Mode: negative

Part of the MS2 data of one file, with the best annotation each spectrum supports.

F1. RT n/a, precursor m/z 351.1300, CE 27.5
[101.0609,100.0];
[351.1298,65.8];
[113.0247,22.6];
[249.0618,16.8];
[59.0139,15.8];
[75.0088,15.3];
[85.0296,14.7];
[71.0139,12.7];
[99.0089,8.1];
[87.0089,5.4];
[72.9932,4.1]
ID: Ion C14H23O10-, likely [M-H]- of C14H24O10; structure open.
Annotated peaks: 351.1298 = precursor; 249.0618 = C9H13O8-; 113.0247 = C5H5O3-; 101.0609 = C5H9O2-; 99.0089 = C4H3O3-; 87.0089 = C3H3O3-; 85.0296 = C4H5O2-; 75.0088 = C2H3O3-; 72.9932 = C2HO3-; 71.0139 = C3H3O2-; 59.0139 = C2H3O2-

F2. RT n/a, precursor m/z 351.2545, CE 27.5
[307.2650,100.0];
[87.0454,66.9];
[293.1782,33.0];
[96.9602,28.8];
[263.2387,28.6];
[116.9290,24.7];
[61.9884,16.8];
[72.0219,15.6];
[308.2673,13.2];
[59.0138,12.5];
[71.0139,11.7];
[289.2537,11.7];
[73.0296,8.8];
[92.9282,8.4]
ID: Composition C21H35O4-; not identified further.
Annotated peaks: 307.2650 = C20H35O2- loss of CO2; 289.2537 = C20H33O- loss of CH2O3; 263.2387 = C18H31O- loss of C3H4O3; 87.0454 = C4H7O2-; 73.0296 = C3H5O2-; 71.0139 = C3H3O2-; 59.0138 = C2H3O2-

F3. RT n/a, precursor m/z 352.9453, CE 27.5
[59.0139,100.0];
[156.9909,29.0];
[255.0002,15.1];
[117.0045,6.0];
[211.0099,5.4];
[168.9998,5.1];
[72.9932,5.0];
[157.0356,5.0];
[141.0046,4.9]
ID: Unassigned.

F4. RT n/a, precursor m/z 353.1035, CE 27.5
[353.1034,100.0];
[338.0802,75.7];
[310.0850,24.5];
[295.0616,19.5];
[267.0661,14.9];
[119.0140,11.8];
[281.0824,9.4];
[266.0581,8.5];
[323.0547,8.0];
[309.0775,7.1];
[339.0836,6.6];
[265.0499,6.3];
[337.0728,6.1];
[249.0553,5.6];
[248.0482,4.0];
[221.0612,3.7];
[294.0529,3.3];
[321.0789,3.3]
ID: Ion C20H17O6-, likely [M-H]- of C20H18O6; structure open.
Chance of each structure for C20H18O6 [M-H]-: COc1cc(C=CC=O)cc(-c2cc(C=CC=O)cc(OC)c2O)c1O (0.19); COc1cc(-c2oc3c(OC)cc(C=CCO)cc3c2C=O)ccc1O (0.17); COc1cc(-c2oc3cc(OC)c(C=CCO)cc3c2C=O)ccc1O (0.04); other (0.60)
Annotated peaks: 353.1034 = precursor; 338.0802 = C19H14O6-•; 337.0728 = C19H13O6- loss of CH4; 310.0850 = C18H14O5-•; 309.0775 = C18H13O5- loss of C2H4O; 295.0616 = C17H11O5- loss of C3H6O; 281.0824 = C17H13O4- loss of C3H4O2; 267.0661 = C16H11O4- loss of C4H6O2; 266.0581 = C16H10O4-•; 249.0553 = C16H9O3-; 221.0612 = C15H9O2-

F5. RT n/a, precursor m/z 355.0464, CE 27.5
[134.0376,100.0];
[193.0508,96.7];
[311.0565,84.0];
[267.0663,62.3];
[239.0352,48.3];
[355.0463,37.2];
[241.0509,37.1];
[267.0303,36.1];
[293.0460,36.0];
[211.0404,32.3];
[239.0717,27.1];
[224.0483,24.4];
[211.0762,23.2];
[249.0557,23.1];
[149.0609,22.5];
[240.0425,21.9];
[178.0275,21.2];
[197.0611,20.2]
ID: Ion C18H11O8-, likely [M-H]- of C18H12O8; structure open.
Annotated peaks: 355.0463 = precursor; 311.0565 = C17H11O6- loss of CO2; 293.0460 = C17H9O5- loss of CH2O3; 267.0663 = C16H11O4- loss of C2O4; 249.0557 = C16H9O3-; 241.0509 = C14H9O4-; 240.0425 = C14H8O4-•; 239.0717 = C15H11O3-; 224.0483 = C14H8O3-•; 211.0404 = C13H7O3-; 178.0275 = C9H6O4-•; 134.0376 = C8H6O2-•

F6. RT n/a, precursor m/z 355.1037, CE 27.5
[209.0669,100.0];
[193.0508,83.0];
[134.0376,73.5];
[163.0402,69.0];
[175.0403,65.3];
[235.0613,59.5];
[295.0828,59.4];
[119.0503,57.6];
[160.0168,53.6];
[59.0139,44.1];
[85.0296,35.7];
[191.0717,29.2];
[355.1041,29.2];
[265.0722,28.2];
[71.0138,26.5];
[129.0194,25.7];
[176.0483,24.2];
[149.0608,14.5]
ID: Composition C16H19O9-; not identified further.
Annotated peaks: 355.1041 = precursor; 295.0828 = C14H15O7- loss of C2H4O2; 265.0722 = C13H13O6- loss of C3H6O3; 235.0613 = C12H11O5-; 209.0669 = C7H13O7-; 193.0508 = C10H9O4-; 191.0717 = C11H11O3-; 176.0483 = C10H8O3-•; 175.0403 = C10H7O3-; 163.0402 = C9H7O3-; 149.0608 = C9H9O2-; 134.0376 = C8H6O2-•; 129.0194 = C5H5O4-; 119.0503 = C8H7O-; 85.0296 = C4H5O2-; 71.0138 = C3H3O2-; 59.0139 = C2H3O2-

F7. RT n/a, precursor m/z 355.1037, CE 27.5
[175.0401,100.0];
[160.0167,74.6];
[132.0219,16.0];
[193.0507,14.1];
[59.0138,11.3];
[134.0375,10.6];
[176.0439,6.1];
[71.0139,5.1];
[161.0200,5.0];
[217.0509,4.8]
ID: Ion C16H19O9-, likely [M-H]- of C16H20O9; structure open. Likely class: Cinnamic acids and derivatives.
Chance of each structure for C16H20O9 [M-H]-: COc1cc(C=CC(=O)OC2C(O)OC(CO)C(O)C2O)ccc1O (0.47); HY-N2723, COc1cc(C=CC(=O)OCC2OC(O)C(O)C(O)C2O)ccc1O (0.04); Feruloyl Hexoside, COc1cc(C=CC(=O)OC2OC(CO)C(O)C(O)C2O)ccc1O (0.04); other (0.45)
Annotated peaks: 217.0509 = C12H9O4-; 193.0507 = C10H9O4-; 175.0401 = C10H7O3-; 134.0375 = C8H6O2-•; 71.0139 = C3H3O2-; 59.0138 = C2H3O2-

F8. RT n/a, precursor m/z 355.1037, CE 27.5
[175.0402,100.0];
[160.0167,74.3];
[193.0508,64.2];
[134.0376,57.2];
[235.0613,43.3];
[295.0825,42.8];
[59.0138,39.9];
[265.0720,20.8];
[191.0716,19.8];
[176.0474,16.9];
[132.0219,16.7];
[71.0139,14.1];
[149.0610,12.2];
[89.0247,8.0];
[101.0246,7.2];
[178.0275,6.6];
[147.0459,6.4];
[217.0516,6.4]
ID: Composition C16H19O9-; not identified further.
Annotated peaks: 295.0825 = C14H15O7- loss of C2H4O2; 265.0720 = C13H13O6- loss of C3H6O3; 235.0613 = C12H11O5-; 217.0516 = C12H9O4-; 193.0508 = C10H9O4-; 191.0716 = C11H11O3-; 176.0474 = C10H8O3-•; 175.0402 = C10H7O3-; 149.0610 = C9H9O2-; 147.0459 = C9H7O2-; 134.0376 = C8H6O2-•; 101.0246 = C4H5O3-; 89.0247 = C3H5O3-; 71.0139 = C3H3O2-; 59.0138 = C2H3O2-
